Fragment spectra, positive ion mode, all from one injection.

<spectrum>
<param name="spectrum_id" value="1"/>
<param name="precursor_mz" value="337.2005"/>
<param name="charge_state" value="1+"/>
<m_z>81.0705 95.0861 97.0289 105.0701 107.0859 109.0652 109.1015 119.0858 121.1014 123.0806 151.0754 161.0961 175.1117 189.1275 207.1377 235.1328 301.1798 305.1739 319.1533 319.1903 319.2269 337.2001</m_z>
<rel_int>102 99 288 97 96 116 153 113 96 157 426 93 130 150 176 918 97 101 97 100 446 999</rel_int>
<ann>"C6H9+" "C7H11+" "C5H5O2+" "C8H9+" "C8H11+" "C7H9O+" "C8H13+" "C9H11+" "" "C8H11O+" "C9H11O2+" "C11H13O+" "C12H15O+" "C13H17O+" "C13H19O2+" "C14H19O3+" "C19H25O3+ (2 H2O lost)" "" "" "C19H27O4+ (H2O lost)" "" "C19H29O5+ precursor"</ann>
</spectrum>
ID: Ion formula C19H29O5+; adduct and structure open. (p = 1.00). It comes off at 470 s.

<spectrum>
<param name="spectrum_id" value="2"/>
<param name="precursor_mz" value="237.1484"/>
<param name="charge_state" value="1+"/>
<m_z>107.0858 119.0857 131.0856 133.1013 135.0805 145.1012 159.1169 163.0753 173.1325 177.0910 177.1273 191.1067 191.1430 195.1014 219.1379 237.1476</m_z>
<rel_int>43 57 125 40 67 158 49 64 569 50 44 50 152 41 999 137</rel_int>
<ann>"C8H11+" "C9H11+" "C10H11+" "" "C9H11O+" "" "C12H15+ (C2H6O3 lost)" "C10H11O2+ (C4H10O lost)" "C13H17+ (CH2O2 + H2O lost)" "C11H13O2+ (C3H8O lost)" "C12H17O+ (C2H4O2 lost)" "C12H15O2+ (C2H6O lost)" "C13H19O+ (CH2O2 lost)" "C11H15O3+ (C3H6 lost)" "C14H19O2+ (H2O lost)" "C14H21O3+ precursor"</ann>
</spectrum>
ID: Likely formula C14H20O3 ([M+H]+, ion C14H21O3+). (p = 0.97). It comes off at 470 s.

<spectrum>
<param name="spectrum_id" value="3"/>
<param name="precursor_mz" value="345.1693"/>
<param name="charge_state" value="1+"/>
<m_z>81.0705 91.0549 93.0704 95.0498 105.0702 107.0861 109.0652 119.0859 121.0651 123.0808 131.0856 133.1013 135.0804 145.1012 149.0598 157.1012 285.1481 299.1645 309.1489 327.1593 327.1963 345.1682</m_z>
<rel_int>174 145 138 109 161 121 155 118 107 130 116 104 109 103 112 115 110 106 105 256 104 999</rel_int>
<ann>"C6H9+" "C7H7+" "C7H9+" "C6H7O+" "C8H9+" "C8H11+" "C7H9O+" "C9H11+" "C8H9O+" "C8H11O+" "C10H11+" "" "C9H11O+" "" "C9H9O2+" "C12H13+" "C18H21O3+ (C2H4O2 lost)" "C19H23O3+ (CH2O2 lost)" "C20H21O3+ (2 H2O lost)" "C20H23O4+ (H2O lost)" "" "C20H25O5+ precursor"</ann>
</spectrum>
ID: Ion formula C20H25O5+; adduct and structure open. (p = 1.00). It comes off at 472 s.

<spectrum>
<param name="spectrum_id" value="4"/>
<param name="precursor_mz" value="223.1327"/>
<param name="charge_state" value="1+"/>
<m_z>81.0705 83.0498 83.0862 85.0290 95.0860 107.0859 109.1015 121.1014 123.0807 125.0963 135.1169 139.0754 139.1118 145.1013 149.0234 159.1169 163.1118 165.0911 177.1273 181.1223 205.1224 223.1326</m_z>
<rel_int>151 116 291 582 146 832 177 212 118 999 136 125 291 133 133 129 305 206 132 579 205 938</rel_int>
<ann>"C6H9+" "C5H7O+" "C6H11+" "C4H5O2+" "C7H11+" "C8H11+" "C8H13+" "" "C8H11O+" "C8H13O+ (C5H6O2 lost)" "C10H15+ (C3H4O3 lost)" "C8H11O2+ (C5H8O lost)" "C9H15O+ (C4H4O2 lost)" "" "" "C12H15+ (CH2O2 + H2O lost)" "C11H15O+ (C2H4O2 lost)" "C10H13O2+ (C3H6O lost)" "C12H17O+ (CH2O2 lost)" "C11H17O2+ (C2H2O lost)" "C13H17O2+ (H2O lost)" "C13H19O3+ precursor"</ann>
</spectrum>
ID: Ion formula C13H19O3+; adduct and structure open. (p = 1.00). It comes off at 472 s.

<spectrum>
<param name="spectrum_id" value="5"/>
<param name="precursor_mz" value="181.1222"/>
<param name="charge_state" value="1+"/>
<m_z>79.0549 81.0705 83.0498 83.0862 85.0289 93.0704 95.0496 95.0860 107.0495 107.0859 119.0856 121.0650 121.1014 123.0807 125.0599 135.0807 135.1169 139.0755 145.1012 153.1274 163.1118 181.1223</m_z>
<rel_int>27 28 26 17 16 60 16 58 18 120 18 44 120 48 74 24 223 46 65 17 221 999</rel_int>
<ann>"C6H7+" "C6H9+" "" "C6H11+ (C5H6O2 lost)" "" "C7H9+ (C4H8O2 lost)" "" "C7H11+ (C4H6O2 lost)" "C7H7O+ (C4H10O lost)" "C8H11+ (C3H6O2 lost)" "C9H11+ (C2H6O2 lost)" "C8H9O+ (C3H8O lost)" "" "C8H11O+ (C3H6O lost)" "C7H9O2+ (C4H8 lost)" "" "C10H15+ (CH2O2 lost)" "C8H11O2+ (C3H6 lost)" "" "C10H17O+ (CO lost)" "C11H15O+ (H2O lost)" "C11H17O2+ precursor"</ann>
</spectrum>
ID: Putatively Dihydroactinidiolide (C11H16O2, [M+H]+): C1CCC2(C)OC(=O)C=C2C1(C)C May be an in-source fragment of scan 4. It comes off at 472 s.

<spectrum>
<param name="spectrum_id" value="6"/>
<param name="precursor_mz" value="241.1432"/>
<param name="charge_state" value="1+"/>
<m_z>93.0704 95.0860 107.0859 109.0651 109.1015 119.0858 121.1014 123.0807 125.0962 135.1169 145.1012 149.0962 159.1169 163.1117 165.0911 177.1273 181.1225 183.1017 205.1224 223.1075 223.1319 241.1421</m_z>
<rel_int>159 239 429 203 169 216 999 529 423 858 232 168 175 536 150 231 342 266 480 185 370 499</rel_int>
<ann>"C7H9+" "C7H11+" "C8H11+" "C7H9O+" "C8H13+" "C9H11+" "" "C8H11O+" "C8H13O+" "C10H15+" "" "C10H13O+ (C3H8O3 lost)" "C12H15+ (CH6O4 lost)" "C11H15O+ (C2H6O3 lost)" "C10H13O2+ (C3H8O2 lost)" "C12H17O+ (CH2O2 + H2O lost)" "C11H17O2+ (C2H4O2 lost)" "C10H15O3+ (C3H6O lost)" "C13H17O2+ (2 H2O lost)" "" "" "C13H21O4+ precursor"</ann>
</spectrum>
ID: Likely formula C13H20O4 ([M+H]+, ion C13H21O4+). (p = 0.95). It comes off at 472 s.

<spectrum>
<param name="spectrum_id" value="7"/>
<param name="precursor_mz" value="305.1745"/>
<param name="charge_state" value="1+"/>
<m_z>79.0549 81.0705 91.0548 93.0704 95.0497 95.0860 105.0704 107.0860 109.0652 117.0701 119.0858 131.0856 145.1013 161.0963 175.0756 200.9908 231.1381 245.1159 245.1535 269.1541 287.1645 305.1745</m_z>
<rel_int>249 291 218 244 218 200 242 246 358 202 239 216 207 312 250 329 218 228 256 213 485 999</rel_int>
<ann>"C6H7+" "C6H9+" "C7H7+" "C7H9+" "C6H7O+" "C7H11+" "C8H9+" "C8H11+" "C7H9O+" "C9H9+" "C9H11+" "C10H11+" "" "C11H13O+" "C11H11O2+" "" "C15H19O2+ (C3H6O2 lost)" "" "C16H21O2+ (C2H4O2 lost)" "C18H21O2+ (2 H2O lost)" "C18H23O3+ (H2O lost)" "C18H25O4+ precursor"</ann>
</spectrum>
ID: Ion formula C18H25O4+; adduct and structure open. (p = 1.00). It comes off at 473 s.

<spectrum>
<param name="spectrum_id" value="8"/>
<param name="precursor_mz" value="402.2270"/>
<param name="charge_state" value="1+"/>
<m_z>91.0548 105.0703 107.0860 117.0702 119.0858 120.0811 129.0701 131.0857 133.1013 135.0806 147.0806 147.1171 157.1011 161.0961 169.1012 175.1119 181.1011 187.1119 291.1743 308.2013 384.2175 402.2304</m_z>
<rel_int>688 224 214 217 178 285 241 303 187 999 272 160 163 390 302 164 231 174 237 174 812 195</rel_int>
<ann>"C7H7+" "C8H9+" "C8H11+" "C9H9+" "C9H11+" "C8H10N+" "C10H9+" "C10H11+" "" "C9H11O+" "" "C11H15+" "C12H13+" "C11H13O+" "C13H13+" "C12H15O+" "C14H13+" "C13H15O+" "C21H23O+" "C21H26NO+ (C2H6O4 lost)" "C23H30NO4+ (H2O lost)" "C23H32NO5+ precursor"</ann>
</spectrum>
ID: Ion formula C23H32NO5+; adduct and structure open. (p = 0.97). It comes off at 473 s.

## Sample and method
Source given for the study: environmental samples
MS platform: Q Exactive
Study design: Seawater dissolved organic matter from a California red tide event was profiled by LC-MS/MS in positive mode. Samples were acquired with standard data-dependent acquisition and with IODA-guided acquisition, across several sample types and sites with triplicate injections.
Material: seawater dissolved organic matter
Method: IODA acquisition, positive mode
Study: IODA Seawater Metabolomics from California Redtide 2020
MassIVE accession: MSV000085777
